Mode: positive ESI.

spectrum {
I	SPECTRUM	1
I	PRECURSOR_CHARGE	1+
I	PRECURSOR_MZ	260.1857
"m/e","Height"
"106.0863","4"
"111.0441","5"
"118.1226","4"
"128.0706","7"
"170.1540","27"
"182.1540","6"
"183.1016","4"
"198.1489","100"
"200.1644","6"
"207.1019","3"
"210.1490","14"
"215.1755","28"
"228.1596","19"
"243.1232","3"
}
Tentative composition C13H26NO4+. Confidence 0.80. RT = 293 s.
Peaks:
  228.1596 = C12H22NO3+ loss of CH4O
  210.1490 = C12H20NO2+ loss of CH6O2
  200.1644 = C11H22NO2+ loss of C2H4O2
  198.1489 = C11H20NO2+ loss of C2H6O2
  183.1016 = C10H15O3+ loss of C3H11NO
  182.1540 = C11H20NO+ loss of C2H6O3
  170.1540 = C10H20NO+ loss of C3H6O3
  128.0706 = C6H10NO2+
  111.0441 = C6H7O2+
  106.0863 = C4H12NO2+

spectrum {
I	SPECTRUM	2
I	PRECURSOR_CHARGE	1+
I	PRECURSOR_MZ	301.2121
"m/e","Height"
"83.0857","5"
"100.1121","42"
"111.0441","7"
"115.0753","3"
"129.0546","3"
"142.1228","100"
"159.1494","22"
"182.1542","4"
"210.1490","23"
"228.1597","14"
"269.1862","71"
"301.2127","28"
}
Ion C15H29N2O4+, likely [M+H]+ of C15H28N2O4; structure open. Class: Fatty Acyls. Confidence 1.00. RT = 297 s.
Peaks:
  301.2127 = C15H29N2O4+ (precursor)
  269.1862 = C14H25N2O3+ loss of CH4O
  228.1597 = C12H22NO3+ loss of C3H7NO
  210.1490 = C12H20NO2+ loss of C3H9NO2
  182.1542 = C11H20NO+
  159.1494 = C8H19N2O+
  142.1228 = C8H16NO+
  111.0441 = C6H7O2+
  100.1121 = C6H14N+
  83.0857 = C6H11+
Ranked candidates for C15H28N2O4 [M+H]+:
  0.06 CC(=O)NCCCCCCNC(=O)CCCCCC(=O)O (in silico)
  0.06 COC(=O)CCCCC(=O)NCCCCCCNC(C)=O (in silico)
  0.88 other

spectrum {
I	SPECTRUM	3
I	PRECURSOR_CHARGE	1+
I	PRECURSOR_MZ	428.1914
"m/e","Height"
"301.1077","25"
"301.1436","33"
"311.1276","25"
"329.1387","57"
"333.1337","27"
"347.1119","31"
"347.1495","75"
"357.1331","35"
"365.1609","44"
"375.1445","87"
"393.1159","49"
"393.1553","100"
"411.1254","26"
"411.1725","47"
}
Ion C20H30NO9+, likely [M+NH4]+ of C20H26O9; structure open. Confidence 0.98. RT = 297 s.
Peaks:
  393.1553 = C20H25O8+ loss of H2O + NH3
  375.1445 = C20H23O7+ loss of 2 H2O + NH3
  365.1609 = C19H25O7+ loss of CH5NO2
  357.1331 = C20H21O6+ loss of H9NO3
  347.1495 = C19H23O6+ loss of CH7NO3
  347.1119 = C18H19O7+ loss of C2H11NO2
  333.1337 = C18H21O6+ loss of C2H9NO3
  329.1387 = C19H21O5+ loss of CH9NO4
  311.1276 = C19H19O4+
  301.1436 = C18H21O4+
  301.1077 = C17H17O5+

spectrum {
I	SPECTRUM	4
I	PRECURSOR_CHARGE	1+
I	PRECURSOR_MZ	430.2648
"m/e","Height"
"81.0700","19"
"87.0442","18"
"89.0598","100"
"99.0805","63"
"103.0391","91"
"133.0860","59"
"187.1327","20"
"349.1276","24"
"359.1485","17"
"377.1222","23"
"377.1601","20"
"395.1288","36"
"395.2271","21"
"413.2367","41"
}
Ion C18H40NO10+, likely [M+NH4]+ of C18H36O10; structure open. Confidence 0.96. RT = 292 s.
Peaks:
  395.2271 = C18H35O9+ loss of H2O + NH3
  187.1327 = C10H19O3+
  133.0860 = C6H13O3+
  103.0391 = C4H7O3+
  99.0805 = C6H11O+
  89.0598 = C4H9O2+
  87.0442 = C4H7O2+
  81.0700 = C6H9+

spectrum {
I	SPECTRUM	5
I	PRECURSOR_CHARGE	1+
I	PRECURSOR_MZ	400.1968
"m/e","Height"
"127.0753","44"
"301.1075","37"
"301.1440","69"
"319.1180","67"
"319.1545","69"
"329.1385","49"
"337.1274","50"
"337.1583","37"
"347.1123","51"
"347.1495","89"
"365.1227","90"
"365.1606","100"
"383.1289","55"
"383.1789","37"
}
Ion C19H30NO8+, likely [M+NH4]+ of C19H26O8; structure open. Confidence 0.96. RT = 299 s.
Peaks:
  365.1606 = C19H25O7+ loss of H2O + NH3
  347.1495 = C19H23O6+ loss of 2 H2O + NH3
  337.1274 = C17H21O7+ loss of C2H9NO
  329.1385 = C19H21O5+ loss of H9NO3
  319.1545 = C18H23O5+ loss of CH7NO3
  319.1180 = C17H19O6+ loss of C2H11NO2
  301.1440 = C18H21O4+ loss of CH9NO4
  301.1075 = C17H17O5+ loss of C2H13NO3
  127.0753 = C7H11O2+

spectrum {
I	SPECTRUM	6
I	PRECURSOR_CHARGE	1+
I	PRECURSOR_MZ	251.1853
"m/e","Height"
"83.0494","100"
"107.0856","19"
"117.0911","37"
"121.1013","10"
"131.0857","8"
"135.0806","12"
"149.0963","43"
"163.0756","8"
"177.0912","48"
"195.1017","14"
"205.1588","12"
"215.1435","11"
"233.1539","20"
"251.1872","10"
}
Ion C12H27O5+, likely [M+H]+ of C12H26O5; structure open. Confidence 0.96. RT = 288 s.
Peaks:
  251.1872 = C12H27O5+ (precursor)
  149.0963 = C10H13O+
  135.0806 = C9H11O+
  131.0857 = C10H11+
  121.1013 = C9H13+
  117.0911 = C6H13O2+
  107.0856 = C8H11+
  83.0494 = C5H7O+

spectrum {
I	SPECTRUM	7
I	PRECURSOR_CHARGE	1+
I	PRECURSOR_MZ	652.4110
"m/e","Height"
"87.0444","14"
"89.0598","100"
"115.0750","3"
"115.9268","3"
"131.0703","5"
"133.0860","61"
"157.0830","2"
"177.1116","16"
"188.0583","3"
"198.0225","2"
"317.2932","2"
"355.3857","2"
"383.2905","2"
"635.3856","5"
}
Tentative: HO-PEG14-OH (C28H58O15, [M+NH4]+), OCCOCCOCCOCCOCCOCCOCCOCCOCCOCCOCCOCCOCCOCCO, or a close isomer. RT = 287 s.
Peaks:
  635.3856 = C28H59O15+ loss of NH3
  177.1116 = C8H17O4+
  133.0860 = C6H13O3+
  131.0703 = C6H11O3+
  89.0598 = C4H9O2+
  87.0444 = C4H7O2+

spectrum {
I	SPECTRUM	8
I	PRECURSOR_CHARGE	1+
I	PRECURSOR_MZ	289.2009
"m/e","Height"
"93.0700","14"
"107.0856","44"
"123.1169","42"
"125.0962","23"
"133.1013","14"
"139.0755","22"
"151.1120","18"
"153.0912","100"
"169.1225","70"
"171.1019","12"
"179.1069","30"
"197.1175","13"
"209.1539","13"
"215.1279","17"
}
Ion C15H29O5+, likely [M+H]+ of C15H28O5; structure open. Confidence 0.92. RT = 288 s.
Peaks:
  215.1279 = C11H19O4+ loss of C4H10O
  209.1539 = C13H21O2+ loss of C2H8O3
  171.1019 = C9H15O3+
  169.1225 = C10H17O2+
  153.0912 = C9H13O2+
  151.1120 = C10H15O+
  139.0755 = C8H11O2+
  133.1013 = C10H13+
  125.0962 = C8H13O+
  123.1169 = C9H15+
  107.0856 = C8H11+
  93.0700 = C7H9+

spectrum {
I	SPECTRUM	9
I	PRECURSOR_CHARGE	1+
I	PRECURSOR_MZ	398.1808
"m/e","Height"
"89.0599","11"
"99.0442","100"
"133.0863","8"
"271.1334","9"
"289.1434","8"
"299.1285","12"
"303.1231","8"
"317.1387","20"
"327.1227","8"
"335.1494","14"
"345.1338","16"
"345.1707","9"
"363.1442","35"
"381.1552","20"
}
Composition C19H28NO8+; not identified further. Confidence 1.00. RT = 299 s.
Peaks:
  381.1552 = C19H25O8+ loss of NH3
  363.1442 = C19H23O7+ loss of H2O + NH3
  345.1338 = C19H21O6+ loss of 2 H2O + NH3
  335.1494 = C18H23O6+ loss of CH5NO2
  327.1227 = C19H19O5+ loss of H9NO3
  317.1387 = C18H21O5+ loss of CH7NO3
  303.1231 = C17H19O5+ loss of C2H9NO3
  299.1285 = C18H19O4+ loss of CH9NO4
  289.1434 = C17H21O4+
  271.1334 = C17H19O3+
  133.0863 = C6H13O3+
  99.0442 = C5H7O2+
  89.0599 = C4H9O2+

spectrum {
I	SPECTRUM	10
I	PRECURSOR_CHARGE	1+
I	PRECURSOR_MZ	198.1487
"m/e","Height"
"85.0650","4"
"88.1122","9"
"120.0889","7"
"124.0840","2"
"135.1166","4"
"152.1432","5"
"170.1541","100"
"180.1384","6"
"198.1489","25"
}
Composition C11H20NO2+; not identified further. Confidence 1.00. RT = 294 s.
Peaks:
  198.1489 = C11H20NO2+ (precursor)
  180.1384 = C11H18NO+ loss of H2O
  170.1541 = C10H20NO+ loss of CO
  152.1432 = C10H18N+ loss of CH2O2
  135.1166 = C10H15+ loss of CH5NO2
  88.1122 = C5H14N+
  85.0650 = C5H9O+

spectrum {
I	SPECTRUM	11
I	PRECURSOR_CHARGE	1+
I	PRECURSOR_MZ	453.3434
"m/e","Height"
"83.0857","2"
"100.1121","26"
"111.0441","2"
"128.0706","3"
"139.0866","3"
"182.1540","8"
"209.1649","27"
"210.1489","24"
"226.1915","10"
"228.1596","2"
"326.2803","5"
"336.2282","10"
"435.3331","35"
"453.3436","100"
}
Composition C24H45N4O4+; not identified further. Confidence 1.00. RT = 285 s.
Peaks:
  453.3436 = C24H45N4O4+ (precursor)
  435.3331 = C24H43N4O3+ loss of H2O
  336.2282 = C18H30N3O3+
  326.2803 = C18H36N3O2+
  228.1596 = C12H22NO3+
  226.1915 = C12H24N3O+
  210.1489 = C12H20NO2+
  209.1649 = C12H21N2O+
  182.1540 = C11H20NO+
  139.0866 = C7H11N2O+
  128.0706 = C6H10NO2+
  111.0441 = C6H7O2+
  100.1121 = C6H14N+
  83.0857 = C6H11+

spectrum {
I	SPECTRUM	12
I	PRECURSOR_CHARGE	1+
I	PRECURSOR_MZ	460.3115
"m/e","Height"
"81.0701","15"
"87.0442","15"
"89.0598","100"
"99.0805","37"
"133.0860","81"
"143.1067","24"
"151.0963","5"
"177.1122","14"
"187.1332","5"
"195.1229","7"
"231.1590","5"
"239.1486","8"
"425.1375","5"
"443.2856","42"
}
Ion C20H46NO10+, likely [M+NH4]+ of C20H42O10; structure open. Class: Organooxygen compounds. Confidence 0.99. RT = 297 s.
Peaks:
  443.2856 = C20H43O10+ loss of NH3
  239.1486 = C10H23O6+
  231.1590 = C12H23O4+
  195.1229 = C8H19O5+
  187.1332 = C10H19O3+
  177.1122 = C8H17O4+
  151.0963 = C6H15O4+
  143.1067 = C8H15O2+
  133.0860 = C6H13O3+
  99.0805 = C6H11O+
  89.0598 = C4H9O2+
  87.0442 = C4H7O2+
  81.0701 = C6H9+

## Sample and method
Source given for the study: environmental samples
MS platform: Q Exactive
Setting: coral reef
Material: reef water dissolved organic matter
Study: Moorea2021 Diel PearlJam Recharge
Keywords: Coral reefs, DOM
Accession: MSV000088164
